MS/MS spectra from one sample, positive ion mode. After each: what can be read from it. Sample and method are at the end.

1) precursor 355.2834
53.037[308] [C4H5+];
55.054[999] [C4H7+];
57.033[365] [C3H5O+];
57.070[463] [C4H9+];
58.072[92];
65.036[152];
67.053[375] [C5H7+];
68.056[44];
69.068[230];
70.062[44];
71.047[84] [C4H7O+];
71.084[119] [C5H11+];
77.039[85] [C6H5+];
79.054[203] [C6H7+];
81.069[169] [C6H9+];
87.039[244];
91.058[44];
105.069[126] [C8H9+];
115.050[63];
126.987[109];
228.147[38];
274.306[118]
Annotation: Composition C21H39O4+; not identified further. (p = 1.00). Observed at 147 s.

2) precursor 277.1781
51.020[159];
53.040[291] [C4H5+];
55.017[174] [C3H3O+];
55.052[313];
56.057[113];
57.070[575] [C4H9+];
65.038[220] [C5H5+];
66.046[182];
67.053[137] [C5H7+];
77.038[562] [C6H5+];
89.038[161] [C7H5+ (C10H20O3 lost)];
91.053[999] [C7H7+ (C10H18O3 lost)];
105.071[248] [C8H9+ (C9H16O3 lost)];
115.053[350] [C9H7+ (C8H18O3 lost)];
116.058[228];
117.069[107] [C9H9+ (C8H16O3 lost)];
126.043[111];
127.052[107];
128.059[291];
129.065[334];
130.075[126];
152.061[145]
Annotation: Ion formula probably C17H25O3+. (p = 0.85). Observed at 147 s.

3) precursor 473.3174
55.052[20];
57.070[999] [C4H9+];
58.071[77];
69.070[43] [C5H9+];
77.037[175] [C6H5+];
91.053[87] [C7H7+];
95.051[28];
96.048[34];
105.070[55] [C8H9+];
107.085[33];
117.067[44];
119.081[40];
132.093[25];
133.098[27];
147.115[83] [C11H15+];
148.119[25];
155.025[185];
156.028[50];
173.034[126] [C7H10O3P+];
249.064[245];
249.097[26];
250.071[24]
Annotation: Composition C29H46O3P+; not identified further. (p = 0.98). Observed at 186 s.

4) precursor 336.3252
54.031[30];
55.017[73] [C3H3O+];
55.054[999] [C4H7+];
56.057[121];
57.070[86] [C4H9+];
58.066[37];
67.054[212] [C5H7+];
68.056[22];
69.069[230] [C5H9+];
72.041[21];
77.039[62] [C6H5+];
79.053[69] [C6H7+];
81.070[192] [C6H9+];
84.082[65] [C5H10N+];
91.056[39];
93.066[25];
95.085[82] [C7H11+];
96.084[46];
105.064[21];
117.067[40]
Annotation: Composition C22H42NO+; not identified further. (p = 0.94). Observed at 168 s.

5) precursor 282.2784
53.037[60] [C4H5+];
55.018[151] [C3H3O+];
55.054[999] [C4H7+];
56.019[52];
56.056[109];
57.070[206] [C4H9+];
65.038[83] [C5H5+];
67.056[116];
68.055[82];
69.069[385] [C5H9+];
70.062[27];
72.042[224];
77.037[26];
81.068[21];
90.045[35];
105.073[51]
Annotation: Composition C18H36NO+; not identified further. (p = 1.00). Observed at 177 s.

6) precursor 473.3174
57.069[999] [C4H9+];
58.073[41];
70.072[20];
77.038[218] [C6H5+];
91.053[191] [C7H7+];
95.045[38];
105.069[97] [C8H9+];
107.086[43] [C8H11+];
116.067[26];
117.067[36];
119.089[30];
147.117[59] [C11H15+];
148.116[25];
152.059[22];
155.026[269];
156.023[31];
173.035[105] [C7H10O3P+];
249.067[179]
Annotation: Composition C29H46O3P+; not identified further. Likely class: Benzene and substituted derivatives. (p = 0.98). Observed at 184 s.

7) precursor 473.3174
57.070[999] [C4H9+];
58.073[97];
77.037[201] [C6H5+];
78.039[39];
91.053[146] [C7H7+];
95.045[31];
105.070[55] [C8H9+];
111.034[26];
117.068[41];
118.070[21];
119.084[37];
132.091[30];
147.114[42];
155.024[294];
156.026[30];
173.037[49];
174.040[28];
249.064[176];
250.069[22]
Annotation: Composition C29H46O3P+; not identified further. (p = 0.98). Observed at 186 s.

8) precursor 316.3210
55.054[293] [C4H7+];
56.049[93] [C3H6N+];
57.069[999] [C4H9+];
58.064[20];
59.934[69];
60.047[20];
70.065[852] [C4H8N+];
82.062[126];
84.077[68];
103.944[83];
154.064[134];
185.061[65];
244.096[116]
Annotation: Composition C19H42NO2+; not identified further. (p = 0.96). Observed at 132 s.
Chance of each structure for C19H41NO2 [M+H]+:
  2-[2-hydroxyethyl(pentadecyl)amino]ethanol, CCCCCCCCCCCCCCCN(CCO)CCO, p=0.26
  none of these, p=0.74

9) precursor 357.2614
53.036[98];
55.053[999] [C4H7+];
57.032[32];
57.067[32];
67.053[46] [C5H7+];
70.062[66];
77.035[306];
79.054[180] [C6H7+];
81.068[163] [C6H9+];
199.114[25]
Annotation: C20H37O5+; most likely C20H36O5 as [M+H]+. No structure assigned. (p = 0.92). Observed at 142 s.

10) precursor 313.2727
51.938[80];
55.054[999] [C4H7+];
57.033[451] [C3H5O+];
57.069[807] [C4H9+];
63.020[103];
67.054[378] [C5H7+];
69.067[134];
70.063[215];
70.071[101];
94.955[127];
95.084[155] [C7H11+];
105.067[62];
147.100[127] [C7H15O3+ (C12H22 lost)];
187.051[129];
212.042[78];
227.067[153];
230.086[33]
Annotation: Composition C19H37O3+; not identified further. (p = 1.00). Observed at 164 s.
Chance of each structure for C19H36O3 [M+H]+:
  Glycidyl Palmitate, CCCCCCCCCCCCCCCC(=O)OCC1CO1, p=0.09
  none of these, p=0.91

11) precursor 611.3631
55.053[80] [C4H7+];
57.070[999] [C4H9+];
58.072[54];
77.038[82] [C6H5+];
88.072[57];
91.051[69];
105.065[82];
118.075[114];
131.089[38];
147.115[83];
155.085[33];
200.028[51];
215.020[64];
230.109[53];
233.038[76];
275.063[100];
279.102[32];
293.069[616];
295.076[31];
349.126[47];
387.111[161] [C24H20O3P+];
388.125[72]
Annotation: C40H52O3P+; most likely C40H51O3P as [M+H]+. No structure assigned. Likely class: Benzene and substituted derivatives. (p = 0.94). Observed at 197 s.
Chance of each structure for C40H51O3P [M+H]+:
  CC(C)(C)c1ccc(OP(=O)(Oc2ccc(C(C)(C)C)cc2C(C)(C)C)c2ccc(-c3ccccc3)cc2)c(C(C)(C)C)c1, p=0.07
  CC(C)(C)c1ccc(OP(Oc2ccccc2-c2ccccc2)Oc2ccc(C(C)(C)C)cc2C(C)(C)C)c(C(C)(C)C)c1 (in silico), p=0.05
  CC(C)(C)c1ccc(OP(Oc2ccc(-c3ccccc3)cc2)Oc2ccc(C(C)(C)C)cc2C(C)(C)C)c(C(C)(C)C)c1 (in silico), p=0.03
  none of these, p=0.85

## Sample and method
Source: Antarctic bacteria
MS platform: Agilent QTOF
Medium: M1
Project: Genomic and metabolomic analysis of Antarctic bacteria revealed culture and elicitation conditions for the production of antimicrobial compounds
Tags: Metabolome, Antarctic, Bacteria
MassIVE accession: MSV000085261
